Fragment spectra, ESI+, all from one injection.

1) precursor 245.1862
245.1862	8	C12H25N2O3+ (precursor)
185.1655	4	C10H21N2O+ loss of C2H4O2
147.1213	6
146.1180	71	C7H16NO2+ loss of C5H9NO
86.0966	62	C5H12N+ loss of C7H13NO3
73.0844	5
72.0811	100	C4H10N+ loss of C8H15NO3
55.0548	6	C4H7+ loss of C8H18N2O3
Annotation: C12H25N2O3+; most likely C12H24N2O3 as [M+H]+. No structure assigned. Elutes at 133 s.

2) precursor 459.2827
243.1340	8	C11H19N2O4+
233.1497	4	C10H21N2O4+
231.1705	14	C11H23N2O3+
229.1185	19	C10H17N2O4+
227.1757	7	C12H23N2O2+
216.1231	5	C10H18NO4+
216.0982	8	C8H14N3O4+
215.1392	12	C10H19N2O3+
211.1081	4	C10H15N2O3+
201.1242	18	C9H17N2O3+
199.1813	10	C11H23N2O+
185.1654	5	C10H21N2O+
183.1133	9	C9H15N2O2+
136.0762	5	C8H10NO+
102.0551	6	C4H8NO2+
87.0999	6
86.0966	100	C5H12N+
74.0603	5	C3H8NO+
72.0811	45	C4H10N+
70.0655	16	C4H8N+
Annotation: The ion is C21H39N4O7+. Elutes at 134 s.

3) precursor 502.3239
383.2658	4	C19H35N4O4+ loss of C4H9NO3
271.1850	10
270.1814	57	C13H24N3O3+
233.1498	17	C10H21N2O4+
225.1600	15	C12H21N2O2+
215.1392	7	C10H19N2O3+
213.1602	11	C11H21N2O2+
185.1654	25	C10H21N2O+
172.1164	5
171.1131	60	C8H15N2O2+
144.1215	5
143.1183	54	C7H15N2O+
120.0811	6	C8H10N+
87.0999	4
86.0966	86	C5H12N+
75.0556	5	C2H7N2O+
72.0811	100	C4H10N+
70.0654	6	C4H8N+
Annotation: C23H44N5O7+; most likely C23H43N5O7 as [M+H]+. No structure assigned. Likely class: Carboxylic acids and derivatives. Elutes at 134 s.

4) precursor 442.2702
442.2703	46	C25H36N3O4+ (precursor)
425.2437	5	C25H33N2O4+ loss of NH3
294.2177	5	C16H28N3O2+ loss of C9H8O2
289.0855	9
277.1912	7	C16H25N2O2+ loss of C9H11NO2
276.2072	7	C16H26N3O+ loss of C9H10O3
220.1334	8	C13H18NO2+
207.1215	14
206.1181	100	C12H16NO2+
205.1340	17	C12H17N2O+
164.0707	11	C9H10NO2+
149.0600	6	C9H9O2+
136.0762	6	C8H10NO+
120.0811	5	C8H10N+
107.0493	14	C7H7O+
86.0966	12	C5H12N+
72.0811	56	C4H10N+
70.0655	11	C4H8N+
Annotation: C25H36N3O4+; most likely C25H35N3O4 as [M+H]+. No structure assigned. Elutes at 136 s.
Structure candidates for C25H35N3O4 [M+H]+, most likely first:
NCCCCN(CCCNC(=O)CCc1ccc(O)cc1)C(=O)CCc1ccc(O)cc1 (in silico), p=0.17
O=C(CCc1ccc(O)cc1)NCCCCNCCCNC(=O)CCc1ccc(O)cc1 (in silico), p=0.03
none of these, p=0.80

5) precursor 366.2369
366.2367	100	C17H33N3NaO4+ (precursor)
349.2015	4
331.1908	6
313.1800	3
285.1855	3
267.1675	11	C12H24N2NaO3+ loss of C5H9NO
255.1314	9	C10H20N2NaO4+ loss of C7H13N
254.1561	4
253.1524	45	C11H22N2NaO3+ loss of C6H11NO
175.0908	3
164.0683	7	C7H11NNaO2+
162.0586	3
157.1337	5	C8H17N2O+
154.0841	17	C6H13NNaO2+
140.0686	5	C5H11NNaO2+
136.0763	6	C8H10NO+
129.1026	4	C6H13N2O+
127.0870	5	C6H11N2O+
126.0224	3
120.0811	13	C8H10N+
119.0858	2	C9H11+
110.0716	20	C5H8N3+
104.0529	3
95.0855	3	C7H11+
86.0966	26	C5H12N+
84.0809	3	C5H10N+
72.0811	10	C4H10N+
70.0655	12	C4H8N+
Annotation: C17H33N3NaO4+; most likely C17H33N3O4 as [M+Na]+. No structure assigned. Elutes at 136 s.

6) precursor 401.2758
331.1906	11
291.1593	50
285.1849	7
273.1487	47
267.1747	9
247.1333	8
245.1538	11	C16H21O2+ loss of C3H16N4O3
231.1703	10	C11H23N2O3+ loss of C8H14N2O2
227.1434	25	C16H19O+ loss of C3H18N4O4
201.1235	8	C9H17N2O3+
196.0978	7	C10H14NO3+
193.1232	42	C12H17O2+
187.1446	10	C9H19N2O2+
185.1286	9	C9H17N2O2+
173.1288	31	C8H17N2O2+
171.1129	18	C8H15N2O2+
157.1336	10	C8H17N2O+
143.1183	18	C7H15N2O+
137.0603	16	C8H9O2+
136.0762	15	C8H10NO+
133.0612	22	C4H9N2O3+
126.0919	14	C7H12NO+
101.0712	7	C4H9N2O+
87.0554	8	C3H7N2O+
86.0966	100	C5H12N+
84.0446	16	C4H6NO+
72.0811	71	C4H10N+
70.0655	17	C4H8N+
Annotation: C19H37N4O5+; most likely C19H36N4O5 as [M+H]+. No structure assigned. Elutes at 137 s.

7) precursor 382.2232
348.1866	9
347.1856	25	C20H27O5+ loss of H2O + NH3
331.2269	9
330.1783	12
329.1750	56	C20H25O4+ loss of 2 H2O + NH3
312.1678	8
311.1644	28	C20H23O3+ loss of H9NO3
284.1730	7
283.1696	42	C19H23O2+ loss of CH9NO4
267.1750	7	C19H23O+ loss of CH9NO5
266.1622	22
265.1589	100	C19H21O+ loss of CH11NO5
247.1484	16	C19H19+ loss of CH13NO6
209.1333	10	C16H17+ loss of C4H15NO6
207.1173	7	C16H15+ loss of C4H17NO6
187.1124	10	C13H15O+ loss of C7H17NO5
177.0912	5	C11H13O2+
136.0764	8
133.0612	6
129.1027	6
120.0812	21
119.0859	7	C9H11+
110.0715	9
107.0857	6	C8H11+
86.0966	28
84.0810	6
72.0811	7
70.0655	15
Annotation: The ion is C20H32NO6+. Elutes at 144 s.

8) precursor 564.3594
322.1880	4
215.1396	6
201.1242	4
185.1655	6
177.1126	13	C8H17O4+
136.0762	8
133.0864	58	C6H13O3+
129.1025	4
120.0811	16
110.0715	14
104.0531	9
101.0710	4
90.0631	4
89.0598	100	C4H9O2+
87.0442	10	C4H7O2+
86.0966	50
84.0446	6
72.0811	16
70.0655	17
Annotation: The ion is C24H54NO13+. Likely class: Organooxygen compounds. Elutes at 144 s.

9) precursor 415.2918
245.1861	8	C12H25N2O3+ loss of C8H14N2O2
231.1706	23	C11H23N2O3+ loss of C9H16N2O2
185.1655	6	C10H21N2O+
185.1290	23	C9H17N2O2+
171.1129	8	C8H15N2O2+
157.1337	28	C8H17N2O+
143.1183	11	C7H15N2O+
87.1000	5
86.0966	100	C5H12N+
72.0811	20	C4H10N+
70.0655	8	C4H8N+
Annotation: C20H39N4O5+; most likely C20H38N4O5 as [M+H]+. No structure assigned. Elutes at 147 s.
Structure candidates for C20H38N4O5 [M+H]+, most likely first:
CCC(C)C(NC(=O)C(NC(=O)C(NC(=O)C(C)N)C(C)CC)C(C)C)C(=O)O (in silico), p=0.07
CCC(C)C(NC(=O)C(C)N)C(=O)NC(C(=O)NC(CC(C)C)C(=O)O)C(C)C (in silico), p=0.03
none of these, p=0.90

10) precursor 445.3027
254.0483	11
245.1863	6	C12H25N2O3+
243.1342	11	C11H19N2O4+
233.1498	12	C10H21N2O4+
231.1707	12	C11H23N2O3+
230.0483	7
215.1392	20	C10H19N2O3+
213.1604	5	C11H21N2O2+
201.1241	8	C9H17N2O3+
197.1291	10	C10H17N2O2+
187.1447	27	C9H19N2O2+
185.1654	11	C10H21N2O+
185.1289	9	C9H17N2O2+
178.1231	19	C11H16NO+
173.1289	11	C8H17N2O2+
157.1337	16	C8H17N2O+
136.0763	7	C8H10NO+
132.1024	8	C6H14NO2+
120.0811	7	C8H10N+
101.0712	6	C4H9N2O+
87.0999	4
86.0966	100	C5H12N+
84.0445	4	C4H6NO+
74.0603	9	C3H8NO+
72.0811	22	C4H10N+
70.0654	14	C4H8N+
Annotation: C21H41N4O6+; most likely C21H40N4O6 as [M+H]+. No structure assigned. Elutes at 148 s.

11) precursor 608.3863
298.1763	6
215.1393	12
187.1447	28
177.1126	15	C8H17O4+
136.0763	7
133.0864	58	C6H13O3+
120.0810	9
110.0715	5
90.0631	5
89.0598	100	C4H9O2+
87.0442	13	C4H7O2+
86.0966	25
74.0603	4
72.0811	11
70.0655	13
Annotation: The ion is C26H58NO14+. Elutes at 148 s.

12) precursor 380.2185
283.1696	6
221.1287	21	C12H17N2O2+ loss of C7H13NO3
215.1393	20	C10H19N2O3+ loss of C9H11NO2
188.1481	10
187.1447	100	C9H19N2O2+ loss of C10H11NO3
166.0866	8	C9H12NO2+
143.1183	6	C7H15N2O+
142.1231	6	C8H16NO+
120.0811	18	C8H10N+
101.0711	19	C4H9N2O+
86.0966	31	C5H12N+
84.0445	4	C4H6NO+
74.0603	11	C3H8NO+
Annotation: C19H30N3O5+; most likely C19H29N3O5 as [M+H]+. No structure assigned. Elutes at 149 s.
Structure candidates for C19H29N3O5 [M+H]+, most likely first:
Thr-Ile-Phe, CCC(C)C(NC(=O)C(N)C(C)O)C(=O)NC(Cc1ccccc1)C(=O)O, p=0.44
Thr-Leu-Phe, CC(C)CC(NC(=O)C(N)C(C)O)C(=O)NC(Cc1ccccc1)C(=O)O, p=0.07
none of these, p=0.49

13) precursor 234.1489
234.1492	100	C14H20NO2+ (precursor)
217.1420	6
216.1387	31	C14H18NO+ loss of H2O
206.1547	1	C13H20NO+ loss of CO
204.1026	2	C12H14NO2+ loss of C2H6
201.1157	6	C13H15NO+•
193.1425	4
192.1390	29	C12H18NO+ loss of C2H2O
192.1029	4	C11H14NO2+ loss of C3H6
191.1319	1
190.1234	4	C12H16NO+ loss of C2H4O
188.1077	6	C12H14NO+ loss of C2H6O
178.1229	2	C11H16NO+ loss of C3H4O
177.1104	3
176.1075	25	C11H14NO+ loss of C3H6O
164.1075	3	C10H14NO+ loss of C4H6O
164.0710	1	C9H10NO2+ loss of C5H10
163.0994	2
162.0916	3	C10H12NO+ loss of C4H8O
159.0654	9
150.0917	4	C9H12NO+ loss of C5H8O
149.0794	2
148.0762	23	C9H10NO+ loss of C5H10O
147.0684	3
137.0841	4	C8H11NO+•
120.0812	2	C8H10N+ loss of C6H10O2
73.0651	1	C4H9O+ loss of C10H11NO
59.0496	8	C3H7O+ loss of C11H13NO
Annotation: The ion is C14H20NO2+. Elutes at 151 s.

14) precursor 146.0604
146.0605	41	C9H8NO+ (precursor)
130.0868	9
123.9649	5
119.0689	10
118.0655	100	C8H8N+ loss of CO
91.0543	5	C7H7+ loss of C2HNO
84.0810	21
84.0446	8
Annotation: The ion is C9H8NO+. Elutes at 154 s.

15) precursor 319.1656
319.1656	84	C17H23N2O4+ (precursor)
302.1583	21
301.1550	100	C17H21N2O3+ loss of H2O
283.1442	18	C17H19N2O2+ loss of 2 H2O
273.1602	12	C16H21N2O2+ loss of CH2O2
259.1443	21	C15H19N2O2+ loss of C2H4O2
258.1687	12
257.1651	56	C16H21N2O+ loss of CH2O3
247.1447	8	C14H19N2O2+ loss of C3H4O2
246.1365	14	C14H18N2O2+•
231.1494	14	C14H19N2O+ loss of C3H4O3
197.1012	8
196.0977	93	C10H14NO3+ loss of C7H9NO
195.0906	26
194.0820	77	C10H12NO3+ loss of C7H11NO
178.0868	8	C10H12NO2+ loss of C7H11NO2
166.0866	34	C9H12NO2+ loss of C8H11NO2
164.0706	8	C9H10NO2+ loss of C8H13NO2
152.0709	52	C8H10NO2+ loss of C9H13NO2
150.0917	15	C9H12NO+ loss of C8H11NO3
138.0919	6	C8H12NO+ loss of C9H11NO3
136.0763	34	C8H10NO+ loss of C9H13NO3
126.0918	8	C7H12NO+ loss of C10H11NO3
126.0224	7
124.0762	36	C7H10NO+ loss of C10H13NO3
120.0811	9	C8H10N+ loss of C9H13NO4
108.0810	25	C7H10N+
86.0966	7	C5H12N+
Annotation: C17H23N2O4+; most likely C17H22N2O4 as [M+H]+. No structure assigned. Elutes at 155 s.

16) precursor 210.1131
210.1131	32	C11H16NO3+ (precursor)
192.1025	13	C11H14NO2+ loss of H2O
168.1024	4	C9H14NO2+ loss of C2H2O
165.0914	8	C10H13O2+ loss of CH3NO
164.1074	20	C10H14NO+ loss of CH2O2
125.0795	8
124.0762	100	C7H10NO+ loss of C4H6O2
123.0808	6	C8H11O+ loss of C3H5NO2
96.0809	4	C6H10N+ loss of C5H6O3
95.0857	4	C7H11+ loss of C4H5NO3
Annotation: C11H16NO3+; most likely C11H15NO3 as [M+H]+. No structure assigned. Elutes at 156 s.

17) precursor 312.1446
312.1444	15	C15H22NO6+ (precursor)
295.2060	6
294.1338	21	C15H20NO5+ loss of H2O
276.1231	10	C15H18NO4+ loss of 2 H2O
248.1283	7	C14H18NO3+ loss of CH2O2 + H2O
234.1127	15	C13H16NO3+ loss of C2H6O3
206.1183	7	C12H16NO2+ loss of C3H6O4
194.1183	4	C11H16NO2+ loss of C4H6O4
166.0865	31	C9H12NO2+ loss of C6H10O4
138.0919	17	C8H12NO+ loss of C7H10O5
125.0795	8
124.0762	100	C7H10NO+ loss of C8H12O5
110.0603	5	C6H8NO+
Annotation: C15H22NO6+; most likely C15H21NO6 as [M+H]+. No structure assigned. Elutes at 158 s.
Structure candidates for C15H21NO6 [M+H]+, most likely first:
Domoic acid, CC(=CC=CC(C)C(=O)O)C1CNC(C(=O)O)C1CC(=O)O, p=0.14
none of these, p=0.86

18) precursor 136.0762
136.0763	100	C8H10NO+ (precursor)
126.0553	6
120.0447	3	C7H6NO+ loss of CH4
119.0494	5	C8H7O+ loss of NH3
119.0356	8
118.0654	14	C8H8N+ loss of H2O
110.0604	11	C6H8NO+ loss of C2H2
110.0353	6
109.0762	5
109.0651	8	C7H9O+ loss of HCN
108.0810	3	C7H10N+ loss of CO
96.0446	7	C5H6NO+ loss of C3H4
94.0652	8	C6H8N+ loss of C2H2O
94.0401	6
93.0700	11	C7H9+ loss of HNCO
92.0577	3
91.0543	67	C7H7+ loss of CH3NO
83.0377	7
81.0701	6	C6H9+ loss of C2HNO
81.0336	5	C5H5O+ loss of C3H5N
80.0346	8
72.0282	10
71.0294	38
67.0546	8	C5H7+ loss of C3H3NO
Annotation: The ion is C8H10NO+. Elutes at 159 s.

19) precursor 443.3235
245.1863	8	C12H25N2O3+ loss of C10H18N2O2
231.1706	25	C11H23N2O3+
213.1603	33	C11H21N2O2+
199.1450	9	C10H19N2O2+
186.1688	5
185.1655	37	C10H21N2O+
171.1494	12	C9H19N2O+
159.0919	10	C10H11N2+
136.0763	6	C8H10NO+
116.0710	4	C5H10NO2+
103.0392	4	C4H7O3+
87.0999	6
86.0966	100	C5H12N+
72.0811	56	C4H10N+
70.0655	7	C4H8N+
Annotation: C22H43N4O5+; most likely C22H42N4O5 as [M+H]+. No structure assigned. Elutes at 159 s.

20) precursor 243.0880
243.0879	100	C12H11N4O2+ (precursor)
218.0925	1
217.0806	2
216.0770	16	C11H10N3O2+ loss of HCN
200.0826	4	C11H10N3O+ loss of HNCO
198.0670	2	C11H8N3O+ loss of CH3NO
190.0981	1
174.1030	1
173.0907	2
172.0872	16	C10H10N3+ loss of C2HNO2
Annotation: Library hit: lumichrome; C12H10N4O2; [M+H]+; Cc1cc2nc3[nH]c(=O)[nH]c(=O)c3nc2cc1C. A positional isomer or stereoisomer could give the same spectrum. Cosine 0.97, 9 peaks. Elutes at 163 s.

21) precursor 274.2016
274.2016	100	C14H28NO4+ (precursor)
215.1839	10
214.1807	78	C12H24NO2+ loss of C2H4O2
162.0762	12	C6H12NO4+ loss of C8H16
116.0710	59	C5H10NO2+ loss of C9H18O2
102.0552	34	C4H8NO2+ loss of C10H20O2
84.0446	7	C4H6NO+ loss of C10H22O3
71.0859	16	C5H11+
57.0704	12	C4H9+
Annotation: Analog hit: a known compound | CCCCCCCCNC(CC(=O)O)C(=O)O | [M+H]+ | delta +28.0313 | +C2H4. 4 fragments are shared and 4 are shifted. So [M+H]+ of C14H27NO4. Treat the relationship as a lead only. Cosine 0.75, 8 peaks. Elutes at 163 s.

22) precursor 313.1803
313.1800	8	C20H25O3+ (precursor)
269.1909	11	C19H25O+ loss of CO2
268.1780	23
267.1746	100	C19H23O+ loss of CH2O2
251.1797	7	C19H23+ loss of CH2O3
249.1640	9	C19H21+ loss of CH2O2 + H2O
225.1276	8	C16H17O+ loss of C4H8O2
211.1124	23	C15H15O+ loss of C5H10O2
209.1329	7	C16H17+ loss of C4H8O3
199.1124	7	C14H15O+ loss of C6H10O2
197.0969	12	C14H13O+ loss of C6H12O2
187.1124	12	C13H15O+ loss of C7H10O2
174.1000	7
173.0966	59	C12H13O+ loss of C8H12O2
161.0963	14	C11H13O+ loss of C9H12O2
147.0809	9	C10H11O+ loss of C10H14O2
145.1016	11	C11H13+ loss of C9H12O3
143.0860	22	C11H11+ loss of C9H14O3
133.1017	11	C10H13+ loss of C10H12O3
131.0860	7	C10H11+ loss of C10H14O3
119.0860	5	C9H11+ loss of C11H14O3
116.0710	7
109.1015	5	C8H13+
107.0858	7	C8H11+
95.0857	14	C7H11+
86.0967	6
81.0701	9	C6H9+
70.0655	5
Annotation: The ion is C20H25O3+. Elutes at 164 s.

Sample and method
Sample origin: Mus musculus
Mass spectrometer: Q-Exactive
Run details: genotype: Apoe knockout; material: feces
Project: ApoEKO IHC mousegut
